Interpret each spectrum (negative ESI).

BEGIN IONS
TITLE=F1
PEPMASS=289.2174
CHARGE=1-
289.217 100 C19H29O2- (precursor)
151.113 33 C10H15O-
219.175 14 C15H23O-
221.155 7 C14H21O2-
57.035 6 C3H5O-
71.050 5 C4H7O-
123.082 3 C8H11O-
137.097 2 C9H13O-
152.116 2
55.019 1 C3H3O-
271.206 1 C19H27O-
163.113 1
220.179 1
191.108 1
149.098 1
END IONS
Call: Likely formula C19H30O2 ([M-H]-, ion C19H29O2-). Collision energy 27.5.

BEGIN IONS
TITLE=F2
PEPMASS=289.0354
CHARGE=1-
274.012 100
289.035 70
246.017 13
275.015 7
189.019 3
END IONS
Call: The ion is C14H9O7-. Collision energy 27.5.

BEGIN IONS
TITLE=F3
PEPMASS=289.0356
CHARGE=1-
271.025 100
289.036 100 C14H9O7- (precursor)
274.012 57
243.030 34 C13H7O5-
272.028 8
246.017 6
199.041 5 C12H7O3-
275.015 4
END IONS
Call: The ion is C14H9O7-. Collision energy 27.5.

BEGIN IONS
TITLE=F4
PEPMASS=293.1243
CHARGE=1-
293.124 100 C12H21O8- (precursor)
59.014 99 C2H3O2-
89.025 54 C3H5O3-
71.014 49 C3H3O2-
101.025 34 C4H5O3-
119.035 25 C4H7O4-
113.025 20 C5H5O3-
85.030 9 C4H5O2-
131.072 7 C6H11O3-
113.061 5 C6H9O2-
58.006 4
95.014 3
72.993 3
83.014 3
END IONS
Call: Likely formula C12H22O8 ([M-H]-, ion C12H21O8-). Collision energy 27.5.

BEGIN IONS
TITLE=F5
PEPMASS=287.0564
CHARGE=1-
137.025 100 C7H5O3-
287.056 94 C15H11O6- (precursor)
125.025 77 C6H5O3-
259.061 50
149.025 47 C8H5O3-
175.040 45 C10H7O3-
201.056 43 C12H9O3-
109.030 40 C6H5O2-
121.030 34 C7H5O2-
165.020 30 C8H5O4-
161.025 27 C9H5O3-
173.061 22 C11H9O2-
219.066 22
243.066 20
83.014 20
159.045 19 C10H7O2-
151.040 17 C8H7O3-
203.035 15 C11H7O4-
177.020 13 C9H5O4-
93.035 13 C6H5O-
124.017 13 C6H4O3-•
135.045 13 C8H7O2-
END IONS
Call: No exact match. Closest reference: Epigallocatechin, Oc1cc(O)c2c(c1)OC(c1cc(O)c(O)c(O)c1)C(O)C2 ([M-H]- 305.0667), shifted by -18.0106 (-H2O). That gives C15H11O6-. The formula is firmer than the structure. Collision energy 27.5.

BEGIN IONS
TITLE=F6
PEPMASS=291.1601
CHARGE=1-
291.160 100 C17H23O4- (precursor)
222.090 42 C12H14O4-•
166.027 12 C8H6O4-•
247.170 9 C16H23O2-
180.043 7 C9H8O4-•
221.082 4 C12H13O4-
71.050 3 C4H7O-
179.035 3 C9H7O4-
207.103 3 C12H15O3-
223.094 3
99.082 3 C6H11O-
207.066 3 C11H11O4-
125.061 2 C7H9O2-
233.082 2 C13H13O4-
111.045 2 C6H7O2-
123.082 2 C8H11O-
165.019 2 C8H5O4-
59.014 2 C2H3O2-
152.048 2
119.050 2 C8H7O-
179.108 2
138.033 1
END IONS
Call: The ion is C17H23O4-. Collision energy 27.5.

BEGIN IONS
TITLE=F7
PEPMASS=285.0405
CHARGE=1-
285.040 100 C15H9O6- (precursor)
242.022 60
257.045 18 C14H9O5-
214.027 6
243.025 4
256.037 3
213.056 2
186.032 2
END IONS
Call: The ion is C15H9O6-. Collision energy 27.5.

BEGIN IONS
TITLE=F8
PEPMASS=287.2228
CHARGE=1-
287.223 100 C16H31O4- (precursor)
269.212 3 C16H29O3-
99.082 2 C6H11O-
141.129 2 C9H17O-
285.207 1
70.059 1
241.216 1
129.092 1 C7H13O2-
155.144 1 C10H19O-
59.014 1 C2H3O2-
244.000 1
247.997 1
END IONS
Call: The ion is C16H31O4-. Collision energy 27.5.

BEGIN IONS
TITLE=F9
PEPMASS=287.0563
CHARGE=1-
287.056 100 C15H11O6- (precursor)
269.045 76 C15H9O5-
227.035 18 C13H7O4-
242.022 14
257.045 6 C14H9O5-
270.049 6
119.050 5 C8H7O-
197.061 3 C13H9O2-
243.028 3
241.051 3
137.025 2
END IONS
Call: The ion is C15H11O6-. Collision energy 27.5.

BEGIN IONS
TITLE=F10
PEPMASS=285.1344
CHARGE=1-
285.134 100 C14H21O6- (precursor)
75.009 61 C2H3O3-
72.993 34 C2HO3-
267.123 10 C14H19O5-
241.144 7 C13H21O4-
209.119 6 C12H17O3-
165.129 4 C11H17O-
69.994 3
END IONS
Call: The ion is C14H21O6-. Collision energy 27.5.

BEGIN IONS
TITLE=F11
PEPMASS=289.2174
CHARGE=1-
289.217 100 C19H29O2- (precursor)
151.113 34 C10H15O-
219.176 14 C15H23O-
221.155 8 C14H21O2-
57.035 7 C3H5O-
71.050 5 C4H7O-
137.097 3 C9H13O-
123.082 3 C8H11O-
271.207 2 C19H27O-
55.019 2 C3H3O-
152.117 2
163.113 2 C11H15O-
191.108 1
220.179 1
END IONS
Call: Likely formula C19H30O2 ([M-H]-, ion C19H29O2-). Collision energy 27.5.

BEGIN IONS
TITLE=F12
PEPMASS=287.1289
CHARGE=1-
287.129 100 C17H19O4- (precursor)
190.064 55 C11H10O3-•
259.134 30 C16H19O3-
218.059 28 C12H10O4-•
175.040 24 C10H7O3-
189.056 15 C11H9O3-
162.069 9 C10H10O2-•
194.059 7 C10H10O4-•
150.033 5
269.118 5 C17H17O3-
103.056 4 C8H7-
137.025 4 C7H5O3-
136.017 4
166.027 3
59.014 3 C2H3O2-
161.061 3 C10H9O2-
191.068 3
260.137 3
122.037 2
145.066 2
241.124 2
121.030 2
END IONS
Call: Likely formula C17H20O4 ([M-H]-, ion C17H19O4-). Collision energy 27.5.

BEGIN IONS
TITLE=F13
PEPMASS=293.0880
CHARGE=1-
89.025 100 C3H5O3-
71.014 89 C3H3O2-
59.014 79 C2H3O2-
125.025 47 C6H5O3-
101.025 29 C4H5O3-
99.009 24 C4H3O3-
73.030 23 C3H5O2-
125.061 20 C7H9O2-
233.067 16 C9H13O7-
97.030 15 C5H5O2-
85.030 12 C4H5O2-
115.040 10 C5H7O3-
149.046 10 C5H9O5-
131.035 9 C5H7O4-
293.091 8 C11H17O9- (precursor)
191.056 8 C7H11O6-
69.035 8 C4H5O-
81.035 8 C5H5O-
113.025 7 C5H5O3-
83.014 7 C4H3O2-
143.035 6 C6H7O4-
58.006 5
END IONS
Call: The ion is C11H17O9-. Collision energy 27.5.

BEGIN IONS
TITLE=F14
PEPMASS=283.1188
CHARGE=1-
239.129 100 C13H19O4-
72.993 65 C2HO3-
75.009 49 C2H3O3-
283.119 45 C14H19O6- (precursor)
59.014 10 C2H3O2-
240.132 8
57.035 5 C3H5O-
207.102 4 C12H15O3-
87.045 4
83.050 3
END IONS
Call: The ion is C14H19O6-. Collision energy 27.5.

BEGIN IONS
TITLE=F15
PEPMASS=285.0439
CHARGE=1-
120.997 100 C3H5O3S-
119.050 59 C8H7O-
59.014 14 C2H3O2-
163.040 9 C9H7O3-
END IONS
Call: The ion is C12H13O6S-. Likely class: Phenylpropanoic acids. Collision energy 27.5.

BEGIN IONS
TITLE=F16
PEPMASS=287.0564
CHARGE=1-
137.025 100 C7H5O3-
287.056 94 C15H11O6- (precursor)
125.025 77 C6H5O3-
259.061 50
149.025 47 C8H5O3-
175.040 45 C10H7O3-
201.056 43 C12H9O3-
109.030 40 C6H5O2-
121.030 34 C7H5O2-
165.020 30 C8H5O4-
161.025 27 C9H5O3-
173.061 22 C11H9O2-
219.066 22
243.066 20
83.014 20
159.045 19 C10H7O2-
151.040 17 C8H7O3-
203.035 15 C11H7O4-
177.020 13 C9H5O4-
93.035 13 C6H5O-
124.017 13 C6H4O3-•
135.045 13 C8H7O2-
END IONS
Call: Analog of Epigallocatechin (Oc1cc(O)c2c(c1)OC(c1cc(O)c(O)c(O)c1)C(O)C2); mass difference -18.0106, -H2O. That gives C15H11O6-. The link is tentative. Collision energy 27.5.

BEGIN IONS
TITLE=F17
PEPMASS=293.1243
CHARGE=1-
293.124 100 C12H21O8- (precursor)
131.072 59 C6H11O3-
59.014 33 C2H3O2-
89.025 19 C3H5O3-
71.014 18 C3H3O2-
85.066 14 C5H9O-
101.025 13 C4H5O3-
113.025 8 C5H5O3-
119.035 7 C4H7O4-
85.030 4 C4H5O2-
113.061 3 C6H9O2-
132.075 2
58.006 2
END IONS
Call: Likely formula C12H22O8 ([M-H]-, ion C12H21O8-). Collision energy 27.5.

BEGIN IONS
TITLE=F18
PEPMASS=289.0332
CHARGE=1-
191.056 100 C7H11O6-
96.970 17 H2O4P-
96.960 12
202.988 11
78.959 8 O3P-
184.977 8
85.030 8 C4H5O2-
142.967 5
192.060 5
160.977 3
END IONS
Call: Likely formula C7H15O10P ([M-H]-, ion C7H14O10P-). Collision energy 27.5.
Possible structures for C7H15O10P [M-H]- (probability): 0.14 O=C(O)C(O)CC(O)C(O)C(O)COP(=O)(O)O (in silico); 0.07 CC(O)(C(=O)O)C(O)C(O)C(O)COP(=O)(O)O (in silico); 0.79 none of these

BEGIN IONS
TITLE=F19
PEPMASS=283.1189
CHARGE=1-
239.129 100 C13H19O4-
72.993 64 C2HO3-
75.009 48 C2H3O3-
283.119 46 C14H19O6- (precursor)
240.132 9
59.014 9 C2H3O2-
57.034 5 C3H5O-
87.045 4 C4H7O2-
83.050 4
207.102 3
END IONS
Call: The ion is C14H19O6-. Collision energy 27.5.

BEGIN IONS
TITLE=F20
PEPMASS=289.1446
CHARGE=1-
289.145 100 C17H21O4- (precursor)
220.074 45 C12H12O4-•
261.150 27 C16H21O3-
150.033 22 C8H6O3-•
177.056 21 C10H9O3-
166.027 20 C8H6O4-•
137.025 19 C7H5O3-
151.113 14 C10H15O-
122.038 10 C7H6O2-•
192.080 10 C11H12O3-•
109.030 9 C6H5O2-
138.033 8 C7H6O3-•
165.020 7 C8H5O4-
167.035 7 C8H7O4-
124.017 6 C6H4O3-•
219.175 5
111.045 5 C6H7O2-
221.078 4
149.025 4 C8H5O3-
149.061 4 C9H9O2-
136.017 3
57.035 3 C3H5O-
END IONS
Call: The ion is C17H21O4-. Collision energy 27.5.

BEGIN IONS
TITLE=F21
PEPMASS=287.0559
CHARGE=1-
287.056 100 C15H11O6- (precursor)
269.045 58 C15H9O5-
257.046 23 C14H9O5-
225.056 9 C14H9O3-
213.056 5 C13H9O3-
270.049 5
END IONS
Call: The ion is C15H11O6-. Collision energy 27.5.

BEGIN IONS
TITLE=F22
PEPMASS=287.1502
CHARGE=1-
59.014 100 C2H3O2-
287.150 100 C14H23O6- (precursor)
227.129 51 C12H19O4-
269.139 15 C14H21O5-
125.025 9 C6H5O3-
209.118 6 C12H17O3-
225.150 6 C13H21O3-
259.061 5
228.132 4
END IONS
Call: The ion is C14H23O6-. Collision energy 27.5.

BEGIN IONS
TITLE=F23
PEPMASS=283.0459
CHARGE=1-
167.035 100 C8H7O4-
123.045 33 C7H7O2-
71.014 20 C3H3O2-
115.004 9 C4H3O4-
91.019 9
152.012 8
108.022 6
168.038 5
END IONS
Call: Likely formula C12H12O8 ([M-H]-, ion C12H11O8-). Collision energy 27.5.
Possible structures for C12H12O8 [M-H]- (probability): 0.21 COc1cc(C(=O)OC(CC(=O)O)C(=O)O)ccc1O (in silico); 0.79 none of these

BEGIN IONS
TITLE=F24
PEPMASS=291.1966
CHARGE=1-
291.196 100 C18H27O3- (precursor)
165.129 20 C11H17O-
247.207 12 C17H27O-
273.186 6 C18H25O2-
166.132 2
148.090 1
163.113 1 C11H15O-
248.209 1
125.061 1 C7H9O2-
150.105 1
59.014 1
176.121 1
191.144 1
END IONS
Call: Likely formula C18H28O3 ([M-H]-, ion C18H27O3-). Collision energy 27.5.
Possible structures for C18H28O3 [M-H]- (probability): 0.28 8-[3-oxo-2-[(E)-pent-2-enyl]cyclopenten-1-yl]octanoic acid, CCC=CCC1=C(CCCCCCCC(=O)O)CCC1=O; 0.12 10-OPDA, CCC=CCC1C=CC(=O)C1CCCCCCCC(=O)O; 0.04 CCCCC=CC1CCC(=O)C1CC=CCCCC(=O)O; 0.56 none of these

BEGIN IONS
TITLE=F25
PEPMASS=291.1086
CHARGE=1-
59.014 100 C2H3O2-
71.014 77 C3H3O2-
101.025 72 C4H5O3-
89.025 62 C3H5O3-
291.109 43 C12H19O8- (precursor)
113.025 32 C5H5O3-
85.030 28 C4H5O2-
119.035 23 C4H7O4-
247.119 21 C11H19O6-
73.029 18 C3H5O2-
161.046 15 C6H9O5-
83.014 10 C4H3O2-
67.055 7 C5H7-
99.009 7 C4H3O3-
55.019 6 C3H3O-
95.014 6 C5H3O2-
57.034 5 C3H5O-
58.006 5
119.050 4
159.030 4
72.993 4
87.009 4
END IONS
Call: Likely formula C12H20O8 ([M-H]-, ion C12H19O8-). Likely class: Fatty Acyls. Collision energy 27.5.
Possible structures for C12H20O8 [M-H]- (probability): 0.06 CC(=CCCOC1OC(CO)C(O)C(O)C1O)C(=O)O; 0.04 O=C(O)CC=CCCOC1OC(CO)C(O)C(O)C1O (in silico); 0.90 none of these

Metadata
Organism listed for the study: Hypericum longistylum
Acquired on: Q Exactive
Data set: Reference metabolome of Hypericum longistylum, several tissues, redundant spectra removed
